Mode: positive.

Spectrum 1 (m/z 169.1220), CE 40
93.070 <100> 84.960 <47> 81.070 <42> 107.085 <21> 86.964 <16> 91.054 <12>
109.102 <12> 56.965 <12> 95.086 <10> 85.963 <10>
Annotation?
Ion formula C10H17O2+; adduct and structure open. Estimated probability 0.99. Eluted at 10.0 min.
Peak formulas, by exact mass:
  81.070 C6H9+
  91.054 C7H7+
  93.070 C7H9+
  95.086 C7H11+
  107.085 C8H11+
Candidates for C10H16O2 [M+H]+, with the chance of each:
  jasmolactone, CC=CCCC1CCCC(=O)O1, p=22%
  something else, p=78%

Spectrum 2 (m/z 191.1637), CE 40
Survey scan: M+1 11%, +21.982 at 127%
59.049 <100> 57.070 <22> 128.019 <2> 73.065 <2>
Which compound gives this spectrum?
Ion C10H23O3+, likely [M+H]+ of C10H22O3; structure open. Class: Organooxygen compounds. Estimated probability 0.93. Eluted at 10.2 min.
Peak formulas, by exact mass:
  57.070 C4H9+
  59.049 C3H7O+
Candidates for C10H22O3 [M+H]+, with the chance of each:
  1-(1-butoxypropan-2-yloxy)propan-2-ol, CCCCOCC(C)OCC(C)O, p=22%
  2-(2-butoxypropoxy)propan-1-ol, CCCCOC(C)COC(C)CO, p=6%
  3-(3-butoxypropoxy)propan-1-ol, CCCCOCCCOCCCO (in silico), p=4%
  something else, p=68%

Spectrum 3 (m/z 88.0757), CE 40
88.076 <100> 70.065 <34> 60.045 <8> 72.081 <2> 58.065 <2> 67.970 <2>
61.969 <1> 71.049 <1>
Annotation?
Ion C4H10NO+, likely [M+H]+ of C4H9NO; structure open. Estimated probability 0.96. Eluted at 10.2 min.
Peak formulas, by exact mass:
  58.065 C3H8N+
  60.045 C2H6NO+
  70.065 C4H8N+
  71.049 C4H7O+
  88.076 C4H10NO+ precursor
Candidates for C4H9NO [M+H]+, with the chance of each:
  Morpholine, C1COCCN1, p=41%
  2-(1-Aziridinyl)ethanol, OCCN1CC1, p=5%
  something else, p=54%

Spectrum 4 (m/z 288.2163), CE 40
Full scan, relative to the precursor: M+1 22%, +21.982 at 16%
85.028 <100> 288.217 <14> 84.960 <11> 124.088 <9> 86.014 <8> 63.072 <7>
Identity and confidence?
Ion formula C15H30NO4+; adduct and structure open. Class: Fatty Acyls. Estimated probability 0.95. Eluted at 10.4 min.
Peak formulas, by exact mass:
  85.028 C4H5O2+
  288.217 C15H30NO4+ precursor

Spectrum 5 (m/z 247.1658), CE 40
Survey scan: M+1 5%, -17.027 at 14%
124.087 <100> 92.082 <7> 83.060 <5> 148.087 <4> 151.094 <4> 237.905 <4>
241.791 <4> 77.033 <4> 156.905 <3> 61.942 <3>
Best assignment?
Ion formula C12H19N6+; adduct and structure open. Estimated probability 0.99. Eluted at 10.4 min.
Peak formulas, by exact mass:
  83.060 C4H7N2+
  124.087 C6H10N3+
  148.087 C8H10N3+

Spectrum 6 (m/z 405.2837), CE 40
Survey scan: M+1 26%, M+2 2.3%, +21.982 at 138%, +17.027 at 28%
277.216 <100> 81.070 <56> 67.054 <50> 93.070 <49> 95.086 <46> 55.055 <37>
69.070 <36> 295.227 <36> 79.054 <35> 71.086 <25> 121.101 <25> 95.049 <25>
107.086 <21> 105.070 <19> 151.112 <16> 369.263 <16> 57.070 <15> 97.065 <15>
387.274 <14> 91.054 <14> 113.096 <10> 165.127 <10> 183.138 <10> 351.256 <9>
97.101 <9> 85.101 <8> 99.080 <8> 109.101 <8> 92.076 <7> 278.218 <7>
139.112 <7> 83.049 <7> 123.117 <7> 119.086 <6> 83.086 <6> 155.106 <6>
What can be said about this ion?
Ion C21H41O7+, likely [M+H]+ of C21H40O7; structure open. Class: Fatty Acyls. Estimated probability 0.98. Eluted at 10.5 min.
Peak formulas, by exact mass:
  55.055 C4H7+
  57.070 C4H9+
  67.054 C5H7+
  69.070 C5H9+
  71.086 C5H11+
  79.054 C6H7+
  81.070 C6H9+
  83.049 C5H7O+
  83.086 C6H11+
  85.101 C6H13+
  91.054 C7H7+
  93.070 C7H9+
  95.049 C6H7O+
  95.086 C7H11+
  97.065 C6H9O+
  97.101 C7H13+
  99.080 C6H11O+
  105.070 C8H9+
  107.086 C8H11+
  109.101 C8H13+
  113.096 C7H13O+
  119.086 C9H11+
  121.101 C9H13+
  123.117 C9H15+
  139.112 C9H15O+
  151.112 C10H15O+
  155.106 C9H15O2+
  165.127 C11H17O+
  183.138 C11H19O2+
  277.216 C18H29O2+
  295.227 C18H31O3+
  369.263 C21H37O5+
  387.274 C21H39O6+

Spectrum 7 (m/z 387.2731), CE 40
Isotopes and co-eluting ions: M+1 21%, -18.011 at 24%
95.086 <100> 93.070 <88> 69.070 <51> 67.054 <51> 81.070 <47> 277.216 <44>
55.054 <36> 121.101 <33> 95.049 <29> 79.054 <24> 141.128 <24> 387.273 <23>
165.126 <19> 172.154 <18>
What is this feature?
Tentative composition C21H39O6+. Estimated probability 0.75. Eluted at 10.5 min.
Peak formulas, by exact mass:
  55.054 C4H7+
  67.054 C5H7+
  69.070 C5H9+
  79.054 C6H7+
  81.070 C6H9+
  93.070 C7H9+
  95.049 C6H7O+
  95.086 C7H11+
  121.101 C9H13+
  141.128 C9H17O+
  277.216 C18H29O2+
  387.273 C21H39O6+ precursor

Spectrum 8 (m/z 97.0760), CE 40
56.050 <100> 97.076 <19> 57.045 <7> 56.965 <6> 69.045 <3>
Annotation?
Ion formula C5H9N2+; adduct and structure open. Class: Azoles. Estimated probability 1.00. Eluted at 10.6 min.
Peak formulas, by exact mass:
  56.050 C3H6N+
  57.045 C2H5N2+
  97.076 C5H9N2+ precursor

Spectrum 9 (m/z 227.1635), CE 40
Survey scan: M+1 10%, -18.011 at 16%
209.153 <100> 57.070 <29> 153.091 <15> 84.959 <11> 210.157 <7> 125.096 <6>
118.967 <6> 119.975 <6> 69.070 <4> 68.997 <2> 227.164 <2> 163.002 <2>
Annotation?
Ion formula C13H23O3+; adduct and structure open. Estimated probability 1.00. Eluted at 10.6 min.
Peak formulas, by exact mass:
  57.070 C4H9+
  69.070 C5H9+
  125.096 C8H13O+
  153.091 C9H13O2+
  209.153 C13H21O2+
  227.164 C13H23O3+ precursor

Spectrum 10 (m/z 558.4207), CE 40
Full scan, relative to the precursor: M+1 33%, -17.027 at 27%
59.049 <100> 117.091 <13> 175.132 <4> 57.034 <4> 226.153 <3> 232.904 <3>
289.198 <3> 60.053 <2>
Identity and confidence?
[M+NH4]+ of C27H56O10: PPG (9), CC(O)COC(C)COC(C)COC(C)COC(C)COC(C)COC(C)COC(C)COC(C)CO. Estimated probability 0.97. Eluted at 10.8 min.
Peak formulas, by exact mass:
  59.049 C3H7O+
  117.091 C6H13O2+
  175.132 C9H19O3+
Candidates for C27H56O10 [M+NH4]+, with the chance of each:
  PPG (9), CC(O)COC(C)COC(C)COC(C)COC(C)COC(C)COC(C)COC(C)COC(C)CO, p=97%
  something else, p=3%

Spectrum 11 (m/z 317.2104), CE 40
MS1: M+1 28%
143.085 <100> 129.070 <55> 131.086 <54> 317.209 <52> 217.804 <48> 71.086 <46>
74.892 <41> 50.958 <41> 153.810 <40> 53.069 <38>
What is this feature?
Ion formula C20H29O3+; adduct and structure open. Estimated probability 0.92. Eluted at 10.8 min.
Peak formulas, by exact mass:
  71.086 C5H11+
  129.070 C10H9+
  131.086 C10H11+
  143.085 C11H11+
  317.209 C20H29O3+ precursor
Candidates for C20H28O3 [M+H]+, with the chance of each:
  Euniolide, C=C1C(=O)OC2CC(C)=CCCC(C)=CCCC3(C)OC3CC12, p=11%
  something else, p=89%

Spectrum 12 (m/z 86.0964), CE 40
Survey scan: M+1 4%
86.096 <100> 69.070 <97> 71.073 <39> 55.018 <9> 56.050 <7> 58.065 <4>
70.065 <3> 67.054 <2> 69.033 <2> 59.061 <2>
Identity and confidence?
Ion formula C5H12N+; adduct and structure open. Estimated probability 1.00. Eluted at 10.9 min.
Peak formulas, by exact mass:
  56.050 C3H6N+
  69.070 C5H9+
  86.096 C5H12N+ precursor

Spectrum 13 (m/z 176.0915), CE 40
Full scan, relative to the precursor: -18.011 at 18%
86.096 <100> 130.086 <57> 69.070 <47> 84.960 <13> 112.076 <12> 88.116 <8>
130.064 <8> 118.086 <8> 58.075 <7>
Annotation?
Ion C7H14NO4+, likely [M+H]+ of C7H13NO4; structure open. Class: Carboxylic acids and derivatives. Estimated probability 0.97. Eluted at 10.9 min.
Peak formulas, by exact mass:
  69.070 C5H9+
  86.096 C5H12N+
  112.076 C6H10NO+
  118.086 C5H12NO2+
  130.086 C6H12NO2+

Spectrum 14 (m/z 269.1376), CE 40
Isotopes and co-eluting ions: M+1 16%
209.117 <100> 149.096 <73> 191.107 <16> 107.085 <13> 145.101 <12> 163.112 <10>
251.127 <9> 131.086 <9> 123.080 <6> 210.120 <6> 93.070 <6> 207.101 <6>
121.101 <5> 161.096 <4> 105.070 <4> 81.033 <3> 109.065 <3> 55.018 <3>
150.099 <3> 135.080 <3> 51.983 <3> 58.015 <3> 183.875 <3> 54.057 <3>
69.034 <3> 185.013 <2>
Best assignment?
Ion formula C14H21O5+; adduct and structure open. Estimated probability 1.00. Eluted at 10.9 min.
Peak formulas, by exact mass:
  93.070 C7H9+
  107.085 C8H11+
  121.101 C9H13+
  123.080 C8H11O+
  131.086 C10H11+
  145.101 C11H13+
  149.096 C10H13O+
  161.096 C11H13O+
  163.112 C11H15O+
  191.107 C12H15O2+
  207.101 C12H15O3+
  209.117 C12H17O3+
  251.127 C14H19O4+

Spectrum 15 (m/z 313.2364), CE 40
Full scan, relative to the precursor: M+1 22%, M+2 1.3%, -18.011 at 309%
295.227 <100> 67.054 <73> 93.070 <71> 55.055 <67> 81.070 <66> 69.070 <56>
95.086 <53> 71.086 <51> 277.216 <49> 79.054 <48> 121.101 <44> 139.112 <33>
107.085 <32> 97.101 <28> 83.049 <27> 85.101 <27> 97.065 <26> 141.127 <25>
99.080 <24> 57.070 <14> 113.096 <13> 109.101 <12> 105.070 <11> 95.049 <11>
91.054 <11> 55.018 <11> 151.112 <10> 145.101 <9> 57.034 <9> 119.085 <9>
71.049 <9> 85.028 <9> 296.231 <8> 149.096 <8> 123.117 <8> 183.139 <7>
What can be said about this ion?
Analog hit: 8-hydroxy-8-(3-octyloxiran-2-yl)octanoic acid | CCCCCCCCC1OC1C(O)CCCCCCC(=O)O | [M+H-H2O]+ | delta +15.9949 | +O. (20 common, 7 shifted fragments) Ion formula C18H33O4+. The link is tentative. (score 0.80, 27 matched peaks). Eluted at 11.0 min.
Peak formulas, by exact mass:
  55.055 C4H7+
  57.070 C4H9+
  67.054 C5H7+
  69.070 C5H9+
  71.049 C4H7O+
  71.086 C5H11+
  79.054 C6H7+
  81.070 C6H9+
  83.049 C5H7O+
  85.101 C6H13+
  93.070 C7H9+
  95.049 C6H7O+
  95.086 C7H11+
  97.065 C6H9O+
  97.101 C7H13+
  99.080 C6H11O+
  105.070 C8H9+
  107.085 C8H11+
  109.101 C8H13+
  113.096 C7H13O+
  119.085 C9H11+
  121.101 C9H13+
  123.117 C9H15+
  139.112 C9H15O+
  141.127 C9H17O+
  149.096 C10H13O+
  151.112 C10H15O+
  277.216 C18H29O2+
  295.227 C18H31O3+

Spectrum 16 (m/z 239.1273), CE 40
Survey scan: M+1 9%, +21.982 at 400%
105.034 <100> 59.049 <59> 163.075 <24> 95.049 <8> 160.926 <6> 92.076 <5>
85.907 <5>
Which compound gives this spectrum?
Ion C13H19O4+, likely [M+H]+ of C13H18O4; structure open. Estimated probability 0.96. Eluted at 11.0 min.
Peak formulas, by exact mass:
  59.049 C3H7O+
  95.049 C6H7O+
  105.034 C7H5O+
  163.075 C10H11O2+
Candidates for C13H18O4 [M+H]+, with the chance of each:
  2-[2-(2-methoxyethoxy)ethoxy]-1-phenylethanone, COCCOCCOCC(=O)c1ccccc1, p=14%
  1-(2-hydroxypropoxy)propan-2-yl benzoate, CC(O)COCC(C)OC(=O)c1ccccc1, p=9%
  something else, p=77%

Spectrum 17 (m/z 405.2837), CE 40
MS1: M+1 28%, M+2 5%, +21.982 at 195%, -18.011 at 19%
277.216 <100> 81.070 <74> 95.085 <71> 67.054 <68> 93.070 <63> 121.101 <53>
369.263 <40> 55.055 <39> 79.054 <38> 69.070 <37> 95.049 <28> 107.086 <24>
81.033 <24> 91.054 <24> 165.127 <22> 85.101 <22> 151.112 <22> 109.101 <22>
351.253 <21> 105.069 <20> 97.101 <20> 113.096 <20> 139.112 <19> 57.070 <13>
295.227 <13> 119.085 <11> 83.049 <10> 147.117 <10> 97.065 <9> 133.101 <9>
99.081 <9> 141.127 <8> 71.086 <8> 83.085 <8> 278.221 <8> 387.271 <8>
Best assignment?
Ion C21H41O7+, likely [M+H]+ of C21H40O7; structure open. Estimated probability 0.98. Eluted at 11.1 min.
Peak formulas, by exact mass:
  55.055 C4H7+
  57.070 C4H9+
  67.054 C5H7+
  69.070 C5H9+
  71.086 C5H11+
  79.054 C6H7+
  81.033 C5H5O+
  81.070 C6H9+
  83.049 C5H7O+
  83.085 C6H11+
  85.101 C6H13+
  91.054 C7H7+
  93.070 C7H9+
  95.049 C6H7O+
  95.085 C7H11+
  97.065 C6H9O+
  97.101 C7H13+
  99.081 C6H11O+
  105.069 C8H9+
  107.086 C8H11+
  109.101 C8H13+
  113.096 C7H13O+
  119.085 C9H11+
  121.101 C9H13+
  133.101 C10H13+
  139.112 C9H15O+
  141.127 C9H17O+
  147.117 C11H15+
  151.112 C10H15O+
  165.127 C11H17O+
  277.216 C18H29O2+
  295.227 C18H31O3+
  351.253 C21H35O4+
  369.263 C21H37O5+

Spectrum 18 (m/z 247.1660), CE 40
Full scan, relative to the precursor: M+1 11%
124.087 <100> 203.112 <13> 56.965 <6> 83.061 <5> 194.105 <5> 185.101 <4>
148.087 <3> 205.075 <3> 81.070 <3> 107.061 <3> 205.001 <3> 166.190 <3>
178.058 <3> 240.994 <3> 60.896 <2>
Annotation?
Ion formula C12H19N6+; adduct and structure open. Estimated probability 0.92. Eluted at 11.1 min.
Peak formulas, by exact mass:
  83.061 C4H7N2+
  124.087 C6H10N3+

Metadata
Source: Canis lupus familiaris
Mass spectrometer: Thermo Q Exactive Orbitrap
Material: serum
Sample metadata: chromatography: Reversed phase; ACE Excel 2 C18-PFP (100 x 2.1mm, 2um)
Dataset: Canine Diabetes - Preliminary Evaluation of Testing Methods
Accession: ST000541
